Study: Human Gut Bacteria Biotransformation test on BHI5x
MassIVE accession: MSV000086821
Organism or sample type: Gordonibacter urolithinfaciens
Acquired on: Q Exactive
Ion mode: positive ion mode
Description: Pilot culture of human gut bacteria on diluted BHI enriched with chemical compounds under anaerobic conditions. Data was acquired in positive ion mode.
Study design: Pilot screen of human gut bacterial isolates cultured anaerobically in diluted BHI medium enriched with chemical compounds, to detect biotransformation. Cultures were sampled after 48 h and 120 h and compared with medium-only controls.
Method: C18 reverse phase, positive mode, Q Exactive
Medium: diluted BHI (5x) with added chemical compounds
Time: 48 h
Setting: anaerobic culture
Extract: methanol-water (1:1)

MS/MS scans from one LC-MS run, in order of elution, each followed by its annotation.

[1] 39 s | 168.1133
big peaks, >20% at m/z 72.081 [C4H10N+ (loss of C4H4N2O)]	83.061 [C4H7N2+ (loss of C4H7NO)]	97.076 [C5H9N2+ (loss of C3H5NO)]	125.071 [C6H9N2O+ (loss of C2H5N)]	125.108 [C7H13N2+ (loss of HNCO)]	126.066 [C5H8N3O+ (loss of C3H6)]	126.103 [C6H12N3+ (loss of C2H2O)]	141.102 [C7H13N2O+ (loss of HCN)]	150.103 [C8H12N3+ (loss of H2O)]	168.113 [precursor].
mid-size peaks, 5-20% at m/z 56.050 [C3H6N+]	58.066 [C3H8N+]	70.066 [C4H8N+ (loss of C4H6N2O)]	82.065 [C5H8N+ (loss of C3H6N2O)]	84.081 [C5H10N+ (loss of C3H4N2O)]	86.060 [C4H8NO+ (loss of C4H6N2)]	95.061 [C5H7N2+ (loss of C3H7NO)]	98.071 [C4H8N3+ (loss of C4H6O)]	99.056 [C4H7N2O+ (loss of C4H7N)]	99.092 [C5H11N2+ (loss of C3H3NO)]	100.076 [C5H10NO+ (loss of C3H4N2)]	109.076 [C6H9N2+ (loss of C2H5NO)]	113.071 [C5H9N2O+ (loss of C3H5N)]	122.071 [C6H8N3+ (loss of C2H6O)]	123.055 [C6H7N2O+ (loss of C2H7N)]	123.092 [C7H11N2+ (loss of CH3NO)]	127.087 [C6H11N2O+ (loss of C2H3N)]	150.066.
Annotation: The ion is C8H14N3O+. Estimated probability 0.93.

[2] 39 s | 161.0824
big peaks, >20% at m/z 161.083 [precursor].
mid-size peaks, 5-20% at m/z 75.986	79.030 [C4H3N2+ (loss of C4H6N2)]	120.056 [C6H6N3+ (loss of C2H3N)]	121.064 [C6H7N3+•]	133.052 [C6H5N4+ (loss of C2H4)]	134.072 [C7H8N3+ (loss of HCN)]	143.081.
Annotation: The ion is C8H9N4+. Estimated probability 0.98.

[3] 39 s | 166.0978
big peaks, >20% at m/z 68.050 [C4H6N+ (loss of C4H6N2O)]	83.061 [C4H7N2+ (loss of C4H5NO)]	95.061 [C5H7N2+ (loss of C3H5NO)]	96.081 [C6H10N+ (loss of C2H2N2O)]	97.076 [C5H9N2+ (loss of C3H3NO)]	111.092 [C6H11N2+ (loss of C2HNO)]	121.076 [C7H9N2+ (loss of CH3NO)]	122.071 [C6H8N3+ (loss of C2H4O)]	123.092 [C7H11N2+ (loss of HNCO)]	124.087 [C6H10N3+ (loss of C2H2O)]	125.071 [C6H9N2O+ (loss of C2H3N)]	139.087 [C7H11N2O+ (loss of HCN)]	139.123	148.087 [C8H10N3+ (loss of H2O)]	149.071 [C8H9N2O+ (loss of NH3)]	166.097 [precursor].
mid-size peaks, 5-20% at m/z 56.050 [C3H6N+]	69.045 [C3H5N2+ (loss of C5H7NO)]	70.066 [C4H8N+ (loss of C4H4N2O)]	82.065 [C5H8N+ (loss of C3H4N2O)]	94.065 [C6H8N+ (loss of C2H4N2O)]	107.060 [C6H7N2+ (loss of C2H5NO)]	109.076 [C6H9N2+ (loss of C2H3NO)]	112.063	125.108	138.103 [C7H12N3+ (loss of CO)]	142.967	149.108.
Annotation: The ion is C8H12N3O+. Estimated probability 0.96.

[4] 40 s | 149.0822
big peaks, >20% at m/z 149.082 [precursor].
mid-size peaks, 5-20% at m/z 81.045 [C4H5N2+ (loss of C3H4N2)]	108.056 [C5H6N3+ (loss of C2H3N)]	122.071 [C6H8N3+ (loss of HCN)].
small peaks, <5% at m/z 54.034 [C3H4N+ (loss of C4H5N3)]	67.029 [C3H3N2+ (loss of C4H6N2)]	68.050 [C4H6N+ (loss of C3H3N3)]	69.045 [C3H5N2+ (loss of C4H4N2)]	80.050 [C5H6N+ (loss of C2H3N3)]	83.061 [C4H7N2+ (loss of C3H2N2)]	89.940	93.045 [C5H5N2+ (loss of C2H4N2)]	94.065 [C6H8N+ (loss of CHN3)]	95.060 [C5H7N2+ (loss of C2H2N2)]	105.045 [C6H5N2+ (loss of CH4N2)]	106.040 [C5H4N3+ (loss of C2H5N)]	107.061 [C6H7N2+ (loss of CH2N2)]	107.951	108.081	109.064 [C5H7N3+•]	109.089	113.964	120.056 [C6H6N3+ (loss of CH3N)]	121.076	121.966	122.096	130.967	132.056 [C7H6N3+ (loss of NH3)].
Annotation: The ion is C7H9N4+. Estimated probability 1.00.

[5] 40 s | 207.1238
big peaks, >20% at m/z 148.087 [C8H10N3+ (loss of C2H5NO)]	207.124 [precursor].
mid-size peaks, 5-20% at m/z 56.050 [C3H6N+]	70.066 [C4H8N+]	83.061 [C4H7N2+]	95.061 [C5H7N2+]	97.076 [C5H9N2+]	109.076 [C6H9N2+ (loss of C4H6N2O)]	110.072 [C5H8N3+ (loss of C5H7NO)]	111.092 [C6H11N2+ (loss of C4H4N2O)]	112.087 [C5H10N3+ (loss of C5H5NO)]	121.076 [C7H9N2+ (loss of C3H6N2O)]	122.071 [C6H8N3+ (loss of C4H7NO)]	123.092 [C7H11N2+ (loss of C3H4N2O)]	124.087 [C6H10N3+ (loss of C4H5NO)]	125.107 [C7H13N2+ (loss of C3H2N2O)]	136.087 [C7H10N3+ (loss of C3H5NO)]	138.103 [C7H12N3+ (loss of C3H3NO)]	149.082 [C7H9N4+ (loss of C3H6O)]	162.103 [C9H12N3+ (loss of CH3NO)]	163.098 [C8H11N4+ (loss of C2H4O)]	164.118 [C9H14N3+ (loss of HNCO)]	165.114 [C8H13N4+ (loss of C2H2O)]	166.098 [C8H12N3O+ (loss of C2H3N)]	180.113 [C9H14N3O+ (loss of HCN)]	180.149	189.114 [C10H13N4+ (loss of H2O)]	190.096.
Annotation: Tentative composition C10H15N4O+. This ion alone may not settle the call. Estimated probability 0.85.

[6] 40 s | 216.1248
big peaks, >20% at m/z 189.114 [C10H13N4+ (loss of HCN)]	216.125 [precursor].
mid-size peaks, 5-20% at m/z 95.061 [C5H7N2+]	122.071 [C6H8N3+ (loss of C5H6N2)]	134.071 [C7H8N3+ (loss of C4H6N2)]	136.087 [C7H10N3+ (loss of C4H4N2)]	148.087 [C8H10N3+ (loss of C3H4N2)]	162.090 [C8H10N4+•]	175.098 [C9H11N4+ (loss of C2H3N)]	176.106 [C9H12N4+•]	199.098 [C11H11N4+ (loss of NH3)].
small peaks, <5% at m/z 56.050 [C3H6N+]	72.081 [C4H10N+]	83.061 [C4H7N2+]	97.076 [C5H9N2+]	100.112	107.061 [C6H7N2+]	109.076 [C6H9N2+]	121.076 [C7H9N2+ (loss of C4H5N3)]	131.974	135.079	146.072 [C8H8N3+ (loss of C3H6N2)]	158.072 [C9H8N3+ (loss of C2H6N2)]	160.087 [C9H10N3+ (loss of C2H4N2)]	161.082 [C8H9N4+ (loss of C3H5N)]	162.103 [C9H12N3+ (loss of C2H2N2)]	172.086	173.083 [C9H9N4+ (loss of C2H5N)].
Annotation: The ion is C11H14N5+. Estimated probability 0.98.

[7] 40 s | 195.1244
big peaks, >20% at m/z 136.087 [C7H10N3+ (loss of C2H5NO)]	195.125 [precursor].
mid-size peaks, 5-20% at m/z 56.050 [C3H6N+]	70.066 [C4H8N+]	83.061 [C4H7N2+]	95.061 [C5H7N2+]	97.076 [C5H9N2+ (loss of C4H6N2O)]	98.071 [C4H8N3+ (loss of C5H7NO)]	109.076 [C6H9N2+ (loss of C3H6N2O)]	110.072 [C5H8N3+ (loss of C4H7NO)]	111.092 [C6H11N2+ (loss of C3H4N2O)]	113.071 [C5H9N2O+ (loss of C4H6N2)]	122.072 [C6H8N3+ (loss of C3H7NO)]	123.092 [C7H11N2+ (loss of C2H4N2O)]	124.087 [C6H10N3+ (loss of C3H5NO)]	138.102 [C7H12N3+ (loss of C2H3NO)]	150.103 [C8H12N3+ (loss of CH3NO)]	151.087 [C8H11N2O+ (loss of CH4N2)]	151.098 [C7H11N4+ (loss of C2H4O)]	152.082 [C7H10N3O+ (loss of C2H5N)]	152.118 [C8H14N3+ (loss of HNCO)]	153.077 [C6H9N4O+ (loss of C3H6)]	153.102 [C8H13N2O+ (loss of CH2N2)]	153.114 [C7H13N4+ (loss of C2H2O)]	168.114 [C8H14N3O+ (loss of HCN)]	177.078	177.114	178.097 [C9H12N3O+ (loss of NH3)].
Annotation: Tentative composition C9H15N4O+. Estimated probability 0.73.

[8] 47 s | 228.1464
big peaks, >20% at m/z 129.102 [C6H13N2O+ (loss of C3H5N3O)]	169.097 [C8H13N2O2+ (loss of CH5N3)]	228.146 [precursor].
mid-size peaks, 5-20% at m/z 70.066 [C4H8N+]	72.081 [C4H10N+]	84.081 [C5H10N+]	86.097 [C5H12N+]	110.072 [C5H8N3+]	141.103 [C7H13N2O+ (loss of C2H5N3O)]	163.941	168.113 [C8H14N3O+ (loss of CH4N2O)]	211.120 [C9H15N4O2+ (loss of NH3)].
small peaks, <5% at m/z 60.056	84.045 [C4H6NO+]	98.060	105.935	128.951	130.050	156.077	186.956.
Annotation: Likely formula C9H17N5O2 ([M+H]+, ion C9H18N5O2+). Class: Carboxylic acids and derivatives. Estimated probability 0.91.
Structure candidates for C9H17N5O2 [M+H]+, most likely first: CC1NC(=O)C(CCCNC(=N)N)NC1=O (in silico): 0.13; something else: 0.87

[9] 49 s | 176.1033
big peaks, >20% at m/z 70.066 [C4H8N+]	113.071 [C5H9N2O+ (loss of CH5NO2)]	115.087 [C5H11N2O+ (loss of CH3NO2)]	159.077 [C6H11N2O3+ (loss of NH3)].
mid-size peaks, 5-20% at m/z 114.055 [C5H8NO2+ (loss of CH6N2O)]	116.071 [C5H10NO2+ (*CCCC(N)C(=O)O)].
small peaks, <5% at m/z 176.103 [precursor].
Annotation: Citrulline, C6H13N3O3, [M+H]+, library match (level 2). SMILES NC(=O)NCCCC(N)C(=O)O Isomers are not excluded. Belongs to Organic acids and derivatives / Carboxylic acids and derivatives.

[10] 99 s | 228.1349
big peaks, >20% at m/z 141.102 [C7H13N2O+ (loss of C3H5NO2)]	169.097 [C8H13N2O2+ (loss of C2H5NO)]	211.108 [C10H15N2O3+ (loss of NH3)].
mid-size peaks, 5-20% at m/z 85.040 [C3H5N2O+]	113.035 [C4H5N2O2+]	113.107 [C6H13N2+]	128.951	163.941.
small peaks, <5% at m/z 186.956.
Annotation: Likely formula C10H17N3O3 ([M+H]+, ion C10H18N3O3+). Class: Carboxylic acids and derivatives. Estimated probability 0.89.
Structure candidates for C10H17N3O3 [M+H]+, most likely first: Cordycedipeptide A, CCC(C)C1NC(=O)C(CC(N)=O)NC1=O: 0.39; CC(C)CC1NC(=O)C(CC(N)=O)NC1=O: 0.20; something else: 0.41

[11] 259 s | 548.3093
big peaks, >20% at m/z 70.066 [C4H8N+]	136.076 [C8H10NO+]	183.150 [C10H19N2O+]	211.144 [C11H19N2O2+]	286.176 [C13H24N3O4+].
mid-size peaks, 5-20% at m/z 72.081 [C4H10N+]	86.097 [C5H12N+]	189.123 [C8H17N2O3+]	229.156 [C11H21N2O3+]	235.146.
small peaks, <5% at m/z 84.045	104.053	286.209.
Annotation: The ion is C27H42N5O7+. Class: Polypeptides. Estimated probability 1.00.
